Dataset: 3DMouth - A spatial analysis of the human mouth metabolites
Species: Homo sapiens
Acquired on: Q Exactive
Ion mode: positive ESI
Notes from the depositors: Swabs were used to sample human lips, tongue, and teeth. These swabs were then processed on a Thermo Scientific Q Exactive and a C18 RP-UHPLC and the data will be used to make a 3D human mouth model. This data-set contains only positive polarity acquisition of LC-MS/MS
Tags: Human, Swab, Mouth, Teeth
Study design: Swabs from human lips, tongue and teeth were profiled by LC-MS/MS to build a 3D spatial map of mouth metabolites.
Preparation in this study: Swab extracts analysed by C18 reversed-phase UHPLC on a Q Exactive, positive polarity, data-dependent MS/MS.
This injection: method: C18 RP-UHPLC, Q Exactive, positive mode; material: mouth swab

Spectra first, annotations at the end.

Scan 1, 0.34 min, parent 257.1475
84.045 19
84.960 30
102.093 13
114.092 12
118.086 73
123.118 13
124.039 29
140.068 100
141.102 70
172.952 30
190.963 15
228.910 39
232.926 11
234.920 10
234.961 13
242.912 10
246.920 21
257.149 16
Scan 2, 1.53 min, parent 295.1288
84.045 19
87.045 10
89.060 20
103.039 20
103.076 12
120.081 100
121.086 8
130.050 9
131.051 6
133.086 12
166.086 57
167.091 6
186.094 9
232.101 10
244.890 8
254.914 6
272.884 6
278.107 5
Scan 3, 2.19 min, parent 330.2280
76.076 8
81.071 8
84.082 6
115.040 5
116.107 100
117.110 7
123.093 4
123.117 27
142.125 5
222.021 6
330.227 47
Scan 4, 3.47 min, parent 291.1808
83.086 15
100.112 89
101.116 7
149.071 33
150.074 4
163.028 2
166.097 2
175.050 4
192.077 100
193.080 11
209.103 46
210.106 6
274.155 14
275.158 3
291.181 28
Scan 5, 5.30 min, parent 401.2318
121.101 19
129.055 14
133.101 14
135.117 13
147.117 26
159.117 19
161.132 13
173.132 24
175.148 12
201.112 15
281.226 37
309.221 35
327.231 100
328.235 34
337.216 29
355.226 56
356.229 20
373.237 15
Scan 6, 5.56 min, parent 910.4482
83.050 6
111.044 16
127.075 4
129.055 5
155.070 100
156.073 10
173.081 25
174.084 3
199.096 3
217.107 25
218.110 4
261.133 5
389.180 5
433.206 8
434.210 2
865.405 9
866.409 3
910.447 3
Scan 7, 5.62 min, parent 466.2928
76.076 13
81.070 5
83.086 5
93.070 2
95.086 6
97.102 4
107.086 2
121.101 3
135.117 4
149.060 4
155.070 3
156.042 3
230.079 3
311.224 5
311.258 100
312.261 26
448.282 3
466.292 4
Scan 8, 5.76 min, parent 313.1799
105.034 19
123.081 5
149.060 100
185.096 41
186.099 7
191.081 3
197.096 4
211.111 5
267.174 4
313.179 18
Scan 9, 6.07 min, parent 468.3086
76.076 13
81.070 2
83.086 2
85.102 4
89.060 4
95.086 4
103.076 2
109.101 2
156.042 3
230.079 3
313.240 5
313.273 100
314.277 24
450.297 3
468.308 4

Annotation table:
1 (257.1475): The ion is C10H22N2NaO4+. Another ion of the same compound would help confirm this. Confidence 0.90.
Annotated peaks: 257.149 = C10H22N2NaO4+ (precursor); 141.102 = C7H13N2O+; 140.068 = C5H11NNaO2+; 124.039 = C6H6NO2+; 118.086 = C5H12NO2+; 114.092 = C6H12NO+; 84.045 = C4H6NO+
2 (295.1288): Tentative: Glutamylphenylalanine (C14H18N2O5, [M+H]+), NC(CCC(=O)NC(Cc1ccccc1)C(=O)O)C(=O)O, or a close isomer.
Annotated peaks: 166.086 = C9H12NO2+; 130.050 = C5H8NO3+; 120.081 = C8H10N+; 84.045 = C4H6NO+
3 (330.2280): Likely formula C17H31NO5 ([M+H]+, ion C17H32NO5+). Likely class: Fatty Acyls. Confidence 0.96.
Annotated peaks: 330.227 = C17H32NO5+ (precursor); 123.117 = C9H15+; 116.107 = C6H14NO+; 84.082 = C5H10N+; 81.071 = C6H9+; 76.076 = C3H10NO+
Ranked candidates for C17H31NO5 [M+H]+: COCCN1C(C)(C)CC(OC(=O)CCCC(=O)O)CC1(C)C (in silico) 9%; COCCN1C(C)(C)CC(OC(=O)CCC(=O)OC)CC1(C)C (in silico) 6%; other 85%
4 (291.1808): Likely formula C15H22N4O2 ([M+H]+, ion C15H23N4O2+). Likely class: Benzene and substituted derivatives.
Annotated peaks: 291.181 = C15H23N4O2+ (precursor); 274.155 = C15H20N3O2+; 209.103 = C9H13N4O2+; 192.077 = C9H10N3O2+; 149.071 = C8H9N2O+; 100.112 = C6H14N+; 83.086 = C6H11+
5 (401.2318): The ion is C24H33O5+. Confidence 1.00.
Annotated peaks: 373.237 = C23H33O4+; 355.226 = C23H31O3+; 337.216 = C23H29O2+; 327.231 = C22H31O2+; 309.221 = C22H29O+; 281.226 = C21H29+; 201.112 = C10H17O4+; 175.148 = C13H19+; 173.132 = C13H17+; 161.132 = C12H17+; 159.117 = C12H15+; 147.117 = C11H15+; 135.117 = C10H15+; 129.055 = C6H9O3+; 121.101 = C9H13+
Ranked candidates: CC(C)C1=CC23CCC4C(C)(C(=O)O)CCCC4(C)C2CC1C1C(=O)OC(=O)C13 as [M+H]+ 10%; CC(C)C1=CC23CCC4C(C)(C(=O)O)CCCC4(C)C2CC1C(C(=O)O)C3C(=O)O as [M+H-H2O]+ 9%; other 81%
6 (910.4482): No annotation.
7 (466.2928): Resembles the [M+H]+ spectrum of LPE 16:1 (m/z 452.2772); the precursor differs by +CH2. Likely C22H44NO7P, observed as [M+H]+. The scaffold is a hypothesis.
Annotated peaks: 466.292 = C22H45NO7P+ (precursor); 448.282 = C22H43NO6P+; 311.258 = C19H35O3+; 230.079 = C6H17NO6P+; 156.042 = C3H11NO4P+; 135.117 = C10H15+; 121.101 = C9H13+; 107.086 = C8H11+; 97.102 = C7H13+; 95.086 = C7H11+; 93.070 = C7H9+; 83.086 = C6H11+; 81.070 = C6H9+
8 (313.1799): The ion is C20H25O3+. Confidence 1.00.
Annotated peaks: 313.179 = C20H25O3+ (precursor); 267.174 = C19H23O+; 211.111 = C15H15O+; 197.096 = C14H13O+; 185.096 = C13H13O+; 149.060 = C9H9O2+; 123.081 = C8H11O+; 105.034 = C7H5O+
9 (468.3086): The ion is C22H47NO7P+. Likely class: Glycerophospholipids. Confidence 0.99.
Annotated peaks: 468.308 = C22H47NO7P+ (precursor); 313.273 = C19H37O3+; 85.102 = C6H13+; 76.076 = C3H10NO+
